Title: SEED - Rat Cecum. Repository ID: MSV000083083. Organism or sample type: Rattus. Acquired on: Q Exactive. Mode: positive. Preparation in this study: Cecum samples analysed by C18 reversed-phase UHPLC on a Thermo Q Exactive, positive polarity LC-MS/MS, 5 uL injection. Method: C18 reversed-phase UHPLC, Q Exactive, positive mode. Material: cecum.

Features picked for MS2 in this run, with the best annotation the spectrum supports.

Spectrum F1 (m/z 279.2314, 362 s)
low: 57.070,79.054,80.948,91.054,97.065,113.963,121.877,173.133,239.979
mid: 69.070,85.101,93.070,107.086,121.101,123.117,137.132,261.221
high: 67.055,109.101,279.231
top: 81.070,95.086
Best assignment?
Peaks explained: 95.086 C7H11+, 81.070 C6H9+, 67.055 C5H7+. Ion formula C18H31O2+; adduct and structure open.

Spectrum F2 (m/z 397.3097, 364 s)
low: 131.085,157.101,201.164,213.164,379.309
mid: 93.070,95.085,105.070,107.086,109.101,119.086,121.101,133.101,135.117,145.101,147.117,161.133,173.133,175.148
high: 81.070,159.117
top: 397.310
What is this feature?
Main product ions: 159.117 C12H15+, 147.117 C11H15+, 145.101 C11H13+, 133.101 C10H13+, 95.085 C7H11+, 81.070 C6H9+. Ion formula C27H41O2+; adduct and structure open. Class: Steroids and steroid derivatives.

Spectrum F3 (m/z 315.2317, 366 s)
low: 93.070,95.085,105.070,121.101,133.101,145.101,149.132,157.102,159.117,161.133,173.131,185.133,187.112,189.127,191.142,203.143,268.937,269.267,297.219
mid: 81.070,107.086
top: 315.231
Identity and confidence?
Main product ions: 133.101 C10H13+, 107.086 C8H11+, 93.070 C7H9+, 81.070 C6H9+. Ion formula C21H31O2+; adduct and structure open.
Ranked candidates: 0.19 16-Dehydropregnenolone, CC(=O)C1=CCC2C3CC=C4CC(O)CCC4(C)C3CCC12C as [M+H]+; 0.14 Alfaxalone, CC(=O)C1CCC2C3CCC4CC(O)CCC4(C)C3C(=O)CC12C as [M+H-H2O]+; 0.05 C=C1CCC(O)CC1=CC=C1CCCC2(C)C(C(C)=O)CCC12 as [M+H]+; 0.62 other

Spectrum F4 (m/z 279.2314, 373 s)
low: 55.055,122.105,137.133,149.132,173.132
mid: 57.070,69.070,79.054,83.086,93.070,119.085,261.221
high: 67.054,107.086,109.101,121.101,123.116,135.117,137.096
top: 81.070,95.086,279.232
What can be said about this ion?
Fragment formulas: 95.086 C7H11+, 81.070 C6H9+. Ion formula C18H31O2+; adduct and structure open. Class: Fatty Acyls.

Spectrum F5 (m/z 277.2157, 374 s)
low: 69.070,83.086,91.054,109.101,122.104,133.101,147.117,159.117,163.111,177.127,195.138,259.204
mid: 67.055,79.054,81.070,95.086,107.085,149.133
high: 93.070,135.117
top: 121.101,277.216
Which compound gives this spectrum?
Ion formula C18H29O2+; adduct and structure open. Class: Fatty Acyls.

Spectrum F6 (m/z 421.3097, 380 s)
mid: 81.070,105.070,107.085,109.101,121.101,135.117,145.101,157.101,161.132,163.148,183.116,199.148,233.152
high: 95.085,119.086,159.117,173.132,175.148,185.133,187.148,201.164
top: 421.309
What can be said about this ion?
Ion formula C29H41O2+; adduct and structure open.

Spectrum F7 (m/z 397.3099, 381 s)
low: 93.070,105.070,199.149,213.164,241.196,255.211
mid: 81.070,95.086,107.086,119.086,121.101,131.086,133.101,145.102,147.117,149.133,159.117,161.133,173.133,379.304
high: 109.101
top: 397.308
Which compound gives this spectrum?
Ion formula C27H41O2+; adduct and structure open.
Ranked candidates: 0.07 Calcitetrol, C=C1C(=CC=C2CCCC3(C)C2CCC3C(C)CCC(O)C(C)(C)O)CC(O)CC1O as [M+H-2H2O]+; 0.03 delta7-Dafachronic acid, CC(CCCC(C)C1CCC2C3=CCC4CC(=O)CCC4(C)C3CCC21C)C(=O)O as [M+H-H2O]+; 0.90 other

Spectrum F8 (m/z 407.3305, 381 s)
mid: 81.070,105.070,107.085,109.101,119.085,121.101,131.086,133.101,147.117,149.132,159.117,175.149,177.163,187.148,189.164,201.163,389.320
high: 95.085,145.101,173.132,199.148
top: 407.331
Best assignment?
Ion formula C29H43O+; adduct and structure open.

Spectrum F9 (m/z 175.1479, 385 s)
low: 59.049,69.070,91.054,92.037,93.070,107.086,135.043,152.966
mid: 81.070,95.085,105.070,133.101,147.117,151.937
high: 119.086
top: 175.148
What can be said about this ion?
Assigned ions: 133.101 C10H13+, 119.086 C9H11+, 105.070 C8H9+, 81.070 C6H9+. Ion formula C13H19+; adduct and structure open.

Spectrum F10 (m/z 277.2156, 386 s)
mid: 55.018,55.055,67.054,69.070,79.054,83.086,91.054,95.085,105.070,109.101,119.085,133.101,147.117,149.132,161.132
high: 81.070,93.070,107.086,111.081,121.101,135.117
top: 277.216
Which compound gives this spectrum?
Main product ions: 135.117 C10H15+, 121.101 C9H13+, 111.081 C7H11O+, 107.086 C8H11+, 93.070 C7H9+, 81.070 C6H9+. Ion formula C18H29O2+; adduct and structure open.

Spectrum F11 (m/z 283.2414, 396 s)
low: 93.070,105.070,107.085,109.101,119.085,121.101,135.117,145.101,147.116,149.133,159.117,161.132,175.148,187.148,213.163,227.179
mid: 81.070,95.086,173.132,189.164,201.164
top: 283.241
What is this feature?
Peaks explained: 201.164 C15H21+, 189.164 C14H21+, 173.132 C13H17+, 95.086 C7H11+. Ion formula C21H31+; adduct and structure open.
Ranked candidates for C21H34O2 [M+H-2H2O]+: 0.16 C=CC1CCC2C3C(O)CC4CC(O)CCC4(C)C3CCC12C; 0.09 C=CC1CCC2C3CCC4CC(O)CCC4(C)C3CC(O)C12C; 0.75 other

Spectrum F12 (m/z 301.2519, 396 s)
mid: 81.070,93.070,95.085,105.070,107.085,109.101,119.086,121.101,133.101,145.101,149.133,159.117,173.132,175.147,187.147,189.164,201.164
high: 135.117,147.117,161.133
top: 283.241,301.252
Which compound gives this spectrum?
Assigned ions: 283.241 C21H31+, 161.133 C12H17+, 147.117 C11H15+, 135.117 C10H15+. Ion formula C21H33O+; adduct and structure open. Class: Steroids and steroid derivatives.
